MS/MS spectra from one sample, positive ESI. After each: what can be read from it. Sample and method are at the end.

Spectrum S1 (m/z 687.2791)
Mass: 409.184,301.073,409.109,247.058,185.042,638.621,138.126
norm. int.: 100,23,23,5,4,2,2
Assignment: Not annotated. It comes off at 119 s.

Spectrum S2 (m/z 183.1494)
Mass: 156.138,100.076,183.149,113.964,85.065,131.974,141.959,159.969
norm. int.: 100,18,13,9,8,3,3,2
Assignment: Likely formula C10H18N2O ([M+H]+, ion C10H19N2O+). Confidence 0.95. It comes off at 170 s.
Peaks: m/z 85.065 C5H9O+ loss of C5H10N2; m/z 100.076 C5H10NO+ loss of C5H9N; m/z 156.138 C9H18NO+ loss of HCN; m/z 183.149 C10H19N2O+ (precursor)

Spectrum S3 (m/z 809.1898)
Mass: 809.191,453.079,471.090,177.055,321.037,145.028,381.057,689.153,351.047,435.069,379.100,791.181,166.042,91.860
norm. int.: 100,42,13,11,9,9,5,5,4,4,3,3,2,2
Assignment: COc1cc(C=CC(=O)OCC2OC(OC3C(c4c(O)cc5oc(-c6ccc(O)c(O)c6)cc(=O)c5c4O)OC(CO)C(O)C3O)C(O)C(O)C2O)ccc1O or a close isomer (C37H38O19, [M+Na]+). Class: Flavonoids. Confidence 0.98. It comes off at 146 s.
Ranked candidates for C37H38O19 [M+Na]+: COc1cc(C=CC(=O)OCC2OC(OC3C(c4c(O)cc5oc(-c6ccc(O)c(O)c6)cc(=O)c5c4O)OC(CO)C(O)C3O)C(O)C(O)C2O)ccc1O: 24%; other: 76%
Peaks: m/z 145.028 C9H5O2+; m/z 177.055 C10H9O3+; m/z 321.037 C16H10NaO6+; m/z 351.047 C17H12NaO7+; m/z 379.100 C16H20NaO9+; m/z 381.057 C18H14NaO8+; m/z 453.079 C21H18NaO10+; m/z 471.090 C21H20NaO11+; m/z 689.153 C35H29O15+; m/z 791.181 C37H36NaO18+ loss of H2O; m/z 809.191 C37H38NaO19+ (precursor)

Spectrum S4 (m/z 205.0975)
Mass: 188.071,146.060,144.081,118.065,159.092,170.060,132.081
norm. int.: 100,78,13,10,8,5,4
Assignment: C11H12N2O2, seen as [M+H]+. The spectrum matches Tryptophan, NC(Cc1c[nH]c2ccccc12)C(=O)O (MSI level 2). The spectrum does not separate it from O=C(O)CNCc1c[nH]c2ccccc12. Class: Organoheterocyclic compounds / Indoles and derivatives. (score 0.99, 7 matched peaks). It comes off at 65 s.
Peaks: m/z 118.065 C8H8N+ loss of C3H5NO2; m/z 132.081 C9H10N+ loss of C2H3NO2; m/z 144.081 C10H10N+ loss of CH3NO2; m/z 146.060 C9H8NO+ loss of C2H5NO; m/z 159.092 C10H11N2+ loss of CH2O2; m/z 170.060 C11H8NO+ loss of H2O + NH3; m/z 188.071 C11H10NO2+ loss of NH3

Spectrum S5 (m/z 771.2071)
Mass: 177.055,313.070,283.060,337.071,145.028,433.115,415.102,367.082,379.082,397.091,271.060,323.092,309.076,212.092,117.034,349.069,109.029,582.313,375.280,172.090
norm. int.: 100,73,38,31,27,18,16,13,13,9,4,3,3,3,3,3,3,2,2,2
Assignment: Unassigned. It comes off at 166 s.

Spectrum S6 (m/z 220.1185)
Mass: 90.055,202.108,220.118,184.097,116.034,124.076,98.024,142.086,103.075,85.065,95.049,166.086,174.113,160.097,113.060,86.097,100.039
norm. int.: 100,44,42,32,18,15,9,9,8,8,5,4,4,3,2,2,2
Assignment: Level 2: pantothenic acid | C9H17NO5 | [M+H]+ | CC(C)(CO)C(O)C(=O)NCCC(=O)O. Compound class: Organic oxygen compounds > Organooxygen compounds. It comes off at 33 s.
Peaks: m/z 85.065 C5H9O+; m/z 86.097 C5H12N+; m/z 90.055 C3H8NO2+; m/z 95.049 C6H7O+; m/z 98.024 C4H4NO2+; m/z 100.039 C4H6NO2+; m/z 103.075 C5H11O2+ from *C(O)C(C)(C)CO; m/z 113.060 C6H9O2+; m/z 116.034 C4H6NO3+ from *C(=O)NCCC(=O)O; m/z 124.076 C7H10NO+ loss of C2H8O4; m/z 142.086 C7H12NO2+ loss of C2H6O3; m/z 160.097 C7H14NO3+ from *CNC(=O)C(O)C(C)(C)CO; m/z 166.086 C9H12NO2+ loss of 3 H2O; m/z 174.113 C8H16NO3+ loss of CH2O2; m/z 184.097 C9H14NO3+ loss of 2 H2O; m/z 202.108 C9H16NO4+ loss of H2O; m/z 220.118 C9H18NO5+ (precursor)

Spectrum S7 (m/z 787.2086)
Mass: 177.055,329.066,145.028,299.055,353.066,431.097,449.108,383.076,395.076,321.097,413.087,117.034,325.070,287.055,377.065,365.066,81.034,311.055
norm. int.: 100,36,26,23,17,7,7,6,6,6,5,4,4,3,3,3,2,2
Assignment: COc1cc(C=CC(=O)OCC2OC(OC3C(c4c(O)cc5oc(-c6ccc(O)c(O)c6)cc(=O)c5c4O)OC(CO)C(O)C3O)C(O)C(O)C2O)ccc1O or a close isomer (C37H38O19, [M+H]+). Class: Flavonoids. Confidence 0.99. It comes off at 146 s.
Ranked candidates for C37H38O19 [M+H]+: COc1cc(C=CC(=O)OCC2OC(OC3C(c4c(O)cc5oc(-c6ccc(O)c(O)c6)cc(=O)c5c4O)OC(CO)C(O)C3O)C(O)C(O)C2O)ccc1O: 19%; 7-O-(6-feruoylglucosyl)isoorientin, COc1cc(C=CC(=O)OCC2OC(Oc3cc4oc(-c5ccc(O)c(O)c5)cc(=O)c4c(O)c3C3OC(CO)C(O)C(O)C3O)C(O)C(O)C2O)ccc1O: 8%; other: 73%
Peaks: m/z 145.028 C9H5O2+; m/z 177.055 C10H9O3+; m/z 299.055 C16H11O6+; m/z 321.097 C16H17O7+; m/z 329.066 C17H13O7+; m/z 353.066 C19H13O7+; m/z 383.076 C20H15O8+; m/z 395.076 C21H15O8+; m/z 413.087 C21H17O9+; m/z 431.097 C21H19O10+; m/z 449.108 C21H21O11+

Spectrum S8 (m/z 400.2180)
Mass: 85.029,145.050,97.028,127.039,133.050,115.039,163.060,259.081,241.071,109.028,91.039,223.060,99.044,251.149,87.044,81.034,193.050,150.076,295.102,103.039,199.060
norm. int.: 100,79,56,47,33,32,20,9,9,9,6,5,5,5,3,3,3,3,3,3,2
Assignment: Likely formula C16H30O10 ([M+NH4]+, ion C16H34NO10+). Class: Fatty Acyls. Confidence 1.00. It comes off at 118 s.
Ranked candidates for C16H30O10 [M+NH4]+: CC(C)CCOC1OC(COC2OCC(O)C(O)C2O)C(O)C(O)C1O: 13%; CCCCCOC1OC(COC2OCC(O)C(O)C2O)C(O)C(O)C1O (in silico): 7%; other: 80%
Peaks: m/z 85.029 C4H5O2+; m/z 91.039 C3H7O3+; m/z 97.028 C5H5O2+; m/z 99.044 C5H7O2+; m/z 109.028 C6H5O2+; m/z 115.039 C5H7O3+; m/z 127.039 C6H7O3+; m/z 133.050 C5H9O4+; m/z 145.050 C6H9O4+; m/z 163.060 C6H11O5+; m/z 251.149 C11H23O6+

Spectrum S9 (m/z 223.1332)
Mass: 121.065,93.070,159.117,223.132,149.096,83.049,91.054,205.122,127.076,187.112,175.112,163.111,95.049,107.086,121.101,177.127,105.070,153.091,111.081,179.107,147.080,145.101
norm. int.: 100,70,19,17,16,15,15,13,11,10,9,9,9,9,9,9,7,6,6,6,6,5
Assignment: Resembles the [M+H-H2O]+ spectrum of a known compound (CC(=O)CCCCC(=O)CCCCC(=O)O, m/z 211.1329); the precursor differs by +C. Ion formula C13H19O3+. The scaffold is a hypothesis. It comes off at 88 s.
Peaks: m/z 83.049 C5H7O+; m/z 91.054 C7H7+; m/z 93.070 C7H9+; m/z 95.049 C6H7O+; m/z 105.070 C8H9+; m/z 107.086 C8H11+; m/z 111.081 C7H11O+; m/z 121.065 C8H9O+; m/z 121.101 C9H13+; m/z 127.076 C7H11O2+ loss of C6H8O; m/z 145.101 C11H13+ loss of C2H6O3; m/z 147.080 C10H11O+ loss of C3H8O2; m/z 153.091 C9H13O2+ loss of C4H6O; m/z 159.117 C12H15+ loss of CH2O2 + H2O; m/z 163.111 C11H15O+ loss of C2H4O2; m/z 175.112 C12H15O+ loss of CH4O2; m/z 177.127 C12H17O+ loss of CH2O2; m/z 187.112 C13H15O+ loss of 2 H2O; m/z 205.122 C13H17O2+ loss of H2O; m/z 223.132 C13H19O3+ (precursor)

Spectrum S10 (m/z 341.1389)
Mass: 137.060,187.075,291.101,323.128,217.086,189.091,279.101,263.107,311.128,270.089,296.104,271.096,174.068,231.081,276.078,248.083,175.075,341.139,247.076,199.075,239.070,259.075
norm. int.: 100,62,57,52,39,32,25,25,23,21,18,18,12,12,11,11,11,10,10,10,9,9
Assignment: Ion formula C20H21O5+; adduct and structure open. Confidence 1.00. It comes off at 113 s.
Peaks: m/z 137.060 C8H9O2+; m/z 174.068 C11H10O2+•; m/z 175.075 C11H11O2+; m/z 187.075 C12H11O2+; m/z 189.091 C12H13O2+; m/z 199.075 C13H11O2+; m/z 217.086 C13H13O3+; m/z 231.081 C17H11O+; m/z 239.070 C15H11O3+; m/z 247.076 C17H11O2+ loss of C3H10O3; m/z 248.083 C17H12O2+•; m/z 259.075 C18H11O2+ loss of C2H10O3; m/z 263.107 C18H15O2+ loss of C2H6O3; m/z 270.089 C16H14O4+•; m/z 271.096 C16H15O4+ loss of C4H6O; m/z 276.078 C18H12O3+•; m/z 279.101 C18H15O3+ loss of C2H6O2; m/z 291.101 C19H15O3+ loss of CH6O2; m/z 296.104 C18H16O4+•; m/z 311.128 C19H19O4+ loss of CH2O; m/z 323.128 C20H19O4+ loss of H2O; m/z 341.139 C20H21O5+ (precursor)

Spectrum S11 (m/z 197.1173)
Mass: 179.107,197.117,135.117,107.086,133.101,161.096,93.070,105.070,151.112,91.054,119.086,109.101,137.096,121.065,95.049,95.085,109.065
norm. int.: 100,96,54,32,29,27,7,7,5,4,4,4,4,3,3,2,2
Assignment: Loliolide, C11H16O3, [M+H]+, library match (level 2). SMILES CC1(C)CC(O)CC2(C)OC(=O)C=C12. Compound class: Organoheterocyclic compounds / Benzofurans. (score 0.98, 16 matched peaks). It comes off at 150 s.
Peaks: m/z 91.054 C7H7+; m/z 93.070 C7H9+; m/z 95.049 C6H7O+; m/z 95.085 C7H11+; m/z 105.070 C8H9+ loss of C3H8O3; m/z 107.086 C8H11+ loss of C3H6O3; m/z 109.065 C7H9O+ loss of C4H8O2; m/z 109.101 C8H13+ loss of C3H4O3; m/z 119.086 C9H11+ loss of C2H6O3; m/z 121.065 C8H9O+ loss of C3H8O2; m/z 133.101 C10H13+ loss of CH2O2 + H2O; m/z 135.117 C10H15+ loss of CH2O3; m/z 137.096 C9H13O+ loss of C2H4O2; m/z 151.112 C10H15O+ loss of CH2O2; m/z 161.096 C11H13O+ loss of 2 H2O; m/z 179.107 C11H15O2+ loss of H2O; m/z 197.117 C11H17O3+ (precursor)

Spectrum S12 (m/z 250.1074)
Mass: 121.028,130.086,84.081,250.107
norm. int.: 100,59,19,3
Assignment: Likely formula C13H15NO4 ([M+H]+, ion C13H16NO4+). Confidence 0.98. It comes off at 153 s.
Ranked candidates for C13H15NO4 [M+H]+: 1-(4-hydroxybenzoyl)piperidine-2-carboxylic acid, O=C(O)C1CCCCN1C(=O)c1ccc(O)cc1: 12%; 1-(4-hydroxybenzoyl)-2-methylpyrrolidine-2-carboxylic acid, CC1(C(=O)O)CCCN1C(=O)c1ccc(O)cc1: 5%; other: 83%
Peaks: m/z 84.081 C5H10N+; m/z 121.028 C7H5O2+; m/z 130.086 C6H12NO2+; m/z 250.107 C13H16NO4+ (precursor)

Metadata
Source: Cucumis melo
Mass spectrometer: Q Exactive
Run details: treatment: uninoculated control; material: stem 1
Study: bacterized plants
MassIVE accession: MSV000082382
